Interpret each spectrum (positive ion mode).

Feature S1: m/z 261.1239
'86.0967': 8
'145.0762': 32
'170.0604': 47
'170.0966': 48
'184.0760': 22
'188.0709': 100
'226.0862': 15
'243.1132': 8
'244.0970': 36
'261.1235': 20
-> Main product ions: 188.0709 C11H10NO2+, 170.0966 C12H12N+, 170.0604 C11H8NO+. Likely formula C14H16N2O3 ([M+H]+, ion C14H17N2O3+). Elutes at 3.3 min.

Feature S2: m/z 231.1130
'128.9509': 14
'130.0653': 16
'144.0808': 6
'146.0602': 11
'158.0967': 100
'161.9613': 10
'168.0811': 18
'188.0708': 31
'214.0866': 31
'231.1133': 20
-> Peaks explained: 214.0866 C13H12NO2+, 188.0708 C11H10NO2+, 158.0967 C11H12N+. Level 2: Tetrahydroharman-3-carboxylic acid | C13H14N2O2 | [M+H]+ | CC1NC(C(=O)O)Cc2c1[nH]c1ccccc21. Elutes at 3.6 min.

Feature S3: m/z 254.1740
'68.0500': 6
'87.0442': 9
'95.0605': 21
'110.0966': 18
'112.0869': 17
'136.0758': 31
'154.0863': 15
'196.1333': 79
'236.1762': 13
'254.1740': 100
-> Fragments: 196.1333 C11H18NO2+, 136.0758 C8H10NO+. The ion is C14H24NO3+. Elutes at 1.4 min.

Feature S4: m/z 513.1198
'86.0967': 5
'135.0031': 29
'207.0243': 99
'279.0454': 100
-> No confident match or formula. Elutes at 3.6 min.

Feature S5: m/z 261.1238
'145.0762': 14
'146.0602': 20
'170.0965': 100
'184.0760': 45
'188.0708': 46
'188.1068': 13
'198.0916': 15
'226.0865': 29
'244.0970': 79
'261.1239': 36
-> Peaks explained: 244.0970 C14H14NO3+, 226.0865 C14H12NO2+, 188.0708 C11H10NO2+, 184.0760 C12H10NO+, 170.0965 C12H12N+, 146.0602 C9H8NO+. C14H17N2O3+ fits the precursor and fragments; [M+H]+ of C14H16N2O3. Structure not assigned. Elutes at 3.2 min.

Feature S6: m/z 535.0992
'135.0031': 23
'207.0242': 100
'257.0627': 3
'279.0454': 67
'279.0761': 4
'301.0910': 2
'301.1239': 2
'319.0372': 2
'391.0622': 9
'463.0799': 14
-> Unassigned. Elutes at 3.6 min.

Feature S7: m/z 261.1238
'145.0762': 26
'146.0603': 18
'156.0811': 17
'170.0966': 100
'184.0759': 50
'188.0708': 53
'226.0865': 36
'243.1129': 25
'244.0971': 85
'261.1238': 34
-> Level 4: C14H16N2O3 | [M+H]+. Elutes at 2.7 min.

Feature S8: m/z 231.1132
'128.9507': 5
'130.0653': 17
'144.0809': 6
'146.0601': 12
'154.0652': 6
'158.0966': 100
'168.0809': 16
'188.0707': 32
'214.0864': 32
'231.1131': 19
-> Assigned ions: 214.0864 C13H12NO2+, 188.0707 C11H10NO2+, 168.0809 C12H10N+, 158.0966 C11H12N+, 146.0601 C9H8NO+, 130.0653 C9H8N+. Tetrahydroharman-3-carboxylic acid, C13H14N2O2, [M+H]+, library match (level 2). SMILES CC1NC(C(=O)O)Cc2c1[nH]c1ccccc21 Regioisomers cannot be ruled out by MS2. Elutes at 3.1 min.

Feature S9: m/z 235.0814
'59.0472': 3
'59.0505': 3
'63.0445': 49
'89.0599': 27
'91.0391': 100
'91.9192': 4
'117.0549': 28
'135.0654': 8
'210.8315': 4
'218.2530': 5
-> Main product ions: 135.0654 C5H11O4+, 117.0549 C5H9O3+, 91.0391 C3H7O3+, 89.0599 C4H9O2+, 63.0445 C2H7O2+. Likely formula C9H14O7 ([M+H]+, ion C9H15O7+). Elutes at 3.6 min.
Ranked candidates for C9H14O7 [M+H]+: 2-[2-(2-hydroxypropanoyloxy)propanoyloxy]propanoic acid, CC(O)C(=O)OC(C)C(=O)OC(C)C(=O)O, p=0.38; CC(O)C(=O)OC(=O)C(C)OC(=O)C(C)O, p=0.05; COC(=O)COC(=O)C(C)OC(=O)C(C)O, p=0.04; none of these, p=0.53

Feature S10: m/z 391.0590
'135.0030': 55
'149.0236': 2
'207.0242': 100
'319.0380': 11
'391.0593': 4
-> No annotation. Elutes at 1.4 min.

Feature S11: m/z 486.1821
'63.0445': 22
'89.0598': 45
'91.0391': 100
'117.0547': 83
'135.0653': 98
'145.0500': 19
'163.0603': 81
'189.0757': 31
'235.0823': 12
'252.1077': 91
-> Assigned ions: 135.0653 C5H11O4+, 91.0391 C3H7O3+. Tentative composition C18H32NO14+. Elutes at 3.7 min.

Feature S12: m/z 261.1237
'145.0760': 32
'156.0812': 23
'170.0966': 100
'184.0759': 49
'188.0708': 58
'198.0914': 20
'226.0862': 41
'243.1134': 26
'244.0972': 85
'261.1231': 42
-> Main product ions: 244.0972 C14H14NO3+, 188.0708 C11H10NO2+, 170.0966 C12H12N+. Formula C14H16N2O3 ([M+H]+), rings plus double bonds: 8. No structure assigned. Elutes at 2.5 min.

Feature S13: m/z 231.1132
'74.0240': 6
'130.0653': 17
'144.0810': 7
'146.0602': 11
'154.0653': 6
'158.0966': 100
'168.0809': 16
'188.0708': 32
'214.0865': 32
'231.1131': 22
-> Assigned ions: 188.0708 C11H10NO2+, 158.0966 C11H12N+. Level 2: Tetrahydroharman-3-carboxylic acid | C13H14N2O2 | [M+H]+ | CC1NC(C(=O)O)Cc2c1[nH]c1ccccc21. Elutes at 3.2 min.

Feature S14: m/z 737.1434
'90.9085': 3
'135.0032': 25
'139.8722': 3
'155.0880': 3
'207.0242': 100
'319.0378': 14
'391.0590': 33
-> No confident match or formula. Elutes at 1.4 min.

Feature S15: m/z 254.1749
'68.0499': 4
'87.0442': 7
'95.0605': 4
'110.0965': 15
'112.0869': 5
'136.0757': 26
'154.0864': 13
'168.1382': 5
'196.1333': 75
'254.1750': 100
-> Fragments: 196.1333 C11H18NO2+, 136.0757 C8H10NO+. The ion is C14H24NO3+. Elutes at 1.5 min.

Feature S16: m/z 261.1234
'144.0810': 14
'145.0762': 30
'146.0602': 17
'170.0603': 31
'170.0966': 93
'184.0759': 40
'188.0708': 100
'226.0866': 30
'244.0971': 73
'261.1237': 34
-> Assigned ions: 244.0971 C14H14NO3+, 188.0708 C11H10NO2+, 170.0966 C12H12N+. Precursor ion composition C14H17N2O3+; no structure assigned. Elutes at 3.6 min.

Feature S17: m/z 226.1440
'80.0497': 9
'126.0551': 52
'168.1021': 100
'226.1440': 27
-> Fragment formulas: 168.1021 C9H14NO2+, 126.0551 C6H8NO2+, 80.0497 C5H6N+. The ion is C12H20NO3+. Elutes at 1.6 min.

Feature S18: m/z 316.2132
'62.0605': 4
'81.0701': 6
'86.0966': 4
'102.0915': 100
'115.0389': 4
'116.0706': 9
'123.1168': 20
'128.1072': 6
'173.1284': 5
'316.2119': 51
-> Assigned ions: 123.1168 C9H15+, 102.0915 C5H12NO+. Likely formula C16H29NO5 ([M+H]+, ion C16H30NO5+). Elutes at 2.0 min.
Ranked candidates for C16H29NO5 [M+H]+: COC(=O)CCC(=O)OCCN1C(C)(C)CC(O)CC1(C)C, p=0.07; CC1(C)CC(OC(=O)CCCC(=O)O)CC(C)(C)N1CCO (in silico), p=0.04; COC(=O)CCC(=O)OC1CC(C)(C)N(CCO)C(C)(C)C1 (in silico), p=0.04; none of these, p=0.85

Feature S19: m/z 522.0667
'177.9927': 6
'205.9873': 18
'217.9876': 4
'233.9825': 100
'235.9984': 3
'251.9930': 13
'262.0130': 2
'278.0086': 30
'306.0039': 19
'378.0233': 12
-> Unknown. Elutes at 3.6 min.

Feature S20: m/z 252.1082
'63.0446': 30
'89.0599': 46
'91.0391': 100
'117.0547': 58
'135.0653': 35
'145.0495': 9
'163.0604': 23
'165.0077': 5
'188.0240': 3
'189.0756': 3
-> Assigned ions: 117.0547 C5H9O3+, 91.0391 C3H7O3+, 89.0599 C4H9O2+. The ion is C9H18NO7+. Elutes at 3.5 min.

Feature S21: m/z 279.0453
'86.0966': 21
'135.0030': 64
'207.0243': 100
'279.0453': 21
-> Not annotated. Elutes at 3.6 min.

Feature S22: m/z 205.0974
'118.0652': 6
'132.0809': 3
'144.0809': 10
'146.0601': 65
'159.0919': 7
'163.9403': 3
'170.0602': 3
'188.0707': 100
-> Main product ions: 188.0707 C11H10NO2+, 146.0601 C9H8NO+. Putatively Tryptophan (C11H12N2O2, [M+H]+): NC(Cc1c[nH]c2ccccc12)C(=O)O The isomer O=C(O)CNCc1c[nH]c2ccccc12 fits about as well. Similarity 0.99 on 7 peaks. Elutes at 1.6 min.

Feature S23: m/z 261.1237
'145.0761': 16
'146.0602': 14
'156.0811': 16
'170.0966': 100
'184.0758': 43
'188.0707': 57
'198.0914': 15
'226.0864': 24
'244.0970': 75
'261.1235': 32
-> Fragment formulas: 244.0970 C14H14NO3+, 188.0707 C11H10NO2+, 184.0758 C12H10NO+, 170.0966 C12H12N+. Formula only (level 4): C14H16N2O3, [M+H]+. Elutes at 3.2 min.

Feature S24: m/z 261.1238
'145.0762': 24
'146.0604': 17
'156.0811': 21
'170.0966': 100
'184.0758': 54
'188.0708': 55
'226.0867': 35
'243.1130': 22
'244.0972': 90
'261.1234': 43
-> Fragment formulas: 244.0972 C14H14NO3+, 170.0966 C12H12N+. Best formula C14H16N2O3 as [M+H]+; not identified further. Elutes at 2.9 min.

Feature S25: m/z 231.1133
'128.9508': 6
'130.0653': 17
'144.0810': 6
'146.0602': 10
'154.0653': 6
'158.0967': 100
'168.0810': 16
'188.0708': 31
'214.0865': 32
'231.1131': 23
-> Losses: H3N (ammonia) to 214.0865. Marker ions: 130.0653 indolylmethyl (quinolinium). Neutral formula C13H14N2O2 ([M+H]+); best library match Tetrahydroharman-3-carboxylic acid, SMILES CC1NC(C(=O)O)Cc2c1[nH]c1ccccc21. Elutes at 3.0 min.

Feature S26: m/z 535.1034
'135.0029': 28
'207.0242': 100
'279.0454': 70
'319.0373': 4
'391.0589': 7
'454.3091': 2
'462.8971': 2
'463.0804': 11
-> No confident match or formula. Elutes at 3.6 min.

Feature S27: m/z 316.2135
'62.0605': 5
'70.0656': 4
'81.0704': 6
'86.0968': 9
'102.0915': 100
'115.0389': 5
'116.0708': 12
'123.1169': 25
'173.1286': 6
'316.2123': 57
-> Assigned ions: 123.1169 C9H15+, 116.0708 C5H10NO2+, 102.0915 C5H12NO+, 86.0968 C5H12N+, 81.0704 C6H9+, 62.0605 C2H8NO+. Likely formula C16H29NO5 ([M+H]+, ion C16H30NO5+). Elutes at 1.8 min.
Ranked candidates for C16H29NO5 [M+H]+: COC(=O)CCC(=O)OCCN1C(C)(C)CC(O)CC1(C)C, p=0.07; CC1(C)CC(OC(=O)CCCC(=O)O)CC(C)(C)N1CCO (in silico), p=0.04; COC(=O)CCC(=O)OC1CC(C)(C)N(CCO)C(C)(C)C1 (in silico), p=0.04; none of these, p=0.85

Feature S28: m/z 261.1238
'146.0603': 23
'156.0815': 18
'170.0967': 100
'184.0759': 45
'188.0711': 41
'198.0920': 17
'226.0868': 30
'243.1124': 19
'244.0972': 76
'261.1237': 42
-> Assigned ions: 244.0972 C14H14NO3+, 184.0759 C12H10NO+, 170.0967 C12H12N+. Ion C14H17N2O3+; neutral C14H16N2O3, RDBE 8; structure open. Elutes at 3.1 min.

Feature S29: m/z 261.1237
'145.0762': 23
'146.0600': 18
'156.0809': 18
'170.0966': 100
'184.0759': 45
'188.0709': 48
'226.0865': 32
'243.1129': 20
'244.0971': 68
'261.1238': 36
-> Main product ions: 244.0971 C14H14NO3+, 226.0865 C14H12NO2+, 188.0709 C11H10NO2+, 184.0759 C12H10NO+, 170.0966 C12H12N+, 145.0762 C9H9N2+. Best formula C14H16N2O3 as [M+H]+; not identified further. Elutes at 2.7 min.

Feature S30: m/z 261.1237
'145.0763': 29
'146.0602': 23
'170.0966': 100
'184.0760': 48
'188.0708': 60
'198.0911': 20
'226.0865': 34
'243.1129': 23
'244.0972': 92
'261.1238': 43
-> Peaks explained: 244.0972 C14H14NO3+, 170.0966 C12H12N+. Formula C14H16N2O3 ([M+H]+), rings plus double bonds: 8. No structure assigned. Elutes at 2.6 min.

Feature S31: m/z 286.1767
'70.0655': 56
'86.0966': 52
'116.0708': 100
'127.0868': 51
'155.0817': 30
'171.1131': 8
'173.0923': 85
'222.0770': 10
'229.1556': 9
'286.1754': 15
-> Fragments: 173.0923 C7H13N2O3+, 155.0817 C7H11N2O2+, 127.0868 C6H11N2O+, 116.0708 C5H10NO2+, 86.0966 C5H12N+, 70.0655 C4H8N+. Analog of diprotin A (CCC(C)C(N)C(=O)N1CCCC1C(=O)NC(C(=O)O)C(C)CC); mass difference -56.0626, -C4H8. So [M+H]+ of C13H23N3O4. The scaffold is a hypothesis. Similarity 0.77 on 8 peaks. Elutes at 1.4 min.

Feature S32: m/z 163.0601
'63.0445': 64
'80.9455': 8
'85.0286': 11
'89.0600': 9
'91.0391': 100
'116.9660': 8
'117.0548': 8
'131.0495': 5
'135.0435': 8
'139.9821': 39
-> Fragments: 91.0391 C3H7O3+, 63.0445 C2H7O2+. The ion is C6H11O5+. Elutes at 3.6 min.

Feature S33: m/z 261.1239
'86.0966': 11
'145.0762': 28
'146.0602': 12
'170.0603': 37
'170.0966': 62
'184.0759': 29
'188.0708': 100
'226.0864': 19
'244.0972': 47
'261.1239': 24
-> Likely formula C14H16N2O3 ([M+H]+, ion C14H17N2O3+). Elutes at 3.4 min.

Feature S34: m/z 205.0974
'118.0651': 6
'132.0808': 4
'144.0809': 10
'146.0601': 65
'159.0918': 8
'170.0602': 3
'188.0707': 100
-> Fragments: 188.0707 C11H10NO2+, 159.0918 C10H11N2+, 146.0601 C9H8NO+, 144.0809 C10H10N+, 132.0808 C9H10N+, 118.0651 C8H8N+. Putatively Tryptophan (C11H12N2O2, [M+H]+): NC(Cc1c[nH]c2ccccc12)C(=O)O Could also be O=C(O)CNCc1c[nH]c2ccccc12. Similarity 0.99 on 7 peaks. Elutes at 1.7 min.

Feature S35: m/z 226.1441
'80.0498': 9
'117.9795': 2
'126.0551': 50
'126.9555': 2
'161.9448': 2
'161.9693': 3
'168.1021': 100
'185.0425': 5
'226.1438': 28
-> Fragments: 168.1021 C9H14NO2+, 126.0551 C6H8NO2+, 80.0498 C5H6N+. The ion is C12H20NO3+. Elutes at 1.5 min.

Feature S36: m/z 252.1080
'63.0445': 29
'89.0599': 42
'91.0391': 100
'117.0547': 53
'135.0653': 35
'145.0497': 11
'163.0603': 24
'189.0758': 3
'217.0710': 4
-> Assigned ions: 135.0653 C5H11O4+, 117.0547 C5H9O3+, 91.0391 C3H7O3+, 89.0599 C4H9O2+. The ion is C9H18NO7+. Elutes at 3.6 min.

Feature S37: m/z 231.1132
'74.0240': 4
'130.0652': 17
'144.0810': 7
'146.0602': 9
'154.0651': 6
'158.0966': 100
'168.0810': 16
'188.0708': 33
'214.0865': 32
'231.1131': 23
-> The precursor loses H3N (ammonia) to 214.0865. Marker ions: 130.0652 indolylmethyl (quinolinium). C13H14N2O2, seen as [M+H]+. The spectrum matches Tetrahydroharman-3-carboxylic acid, CC1NC(C(=O)O)Cc2c1[nH]c1ccccc21 (MSI level 2). Regioisomers cannot be ruled out by MS2. Elutes at 3.3 min.

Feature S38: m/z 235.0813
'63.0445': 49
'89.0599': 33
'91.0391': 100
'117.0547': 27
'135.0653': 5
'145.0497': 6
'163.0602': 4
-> Likely formula C9H14O7 ([M+H]+, ion C9H15O7+). Elutes at 3.7 min.
Ranked candidates for C9H14O7 [M+H]+: 2-[2-(2-hydroxypropanoyloxy)propanoyloxy]propanoic acid, CC(O)C(=O)OC(C)C(=O)OC(C)C(=O)O, p=0.38; CC(O)C(=O)OC(=O)C(C)OC(=O)C(C)O, p=0.05; COC(=O)COC(=O)C(C)OC(=O)C(C)O, p=0.04; none of these, p=0.53

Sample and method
Acquired on: Q Exactive
Sample metadata: extract: methanol-water 1:1; material: Pickles; method: reverse phase C18, positive ESI, Q Exactive
Study: Burger ingredients common human diet
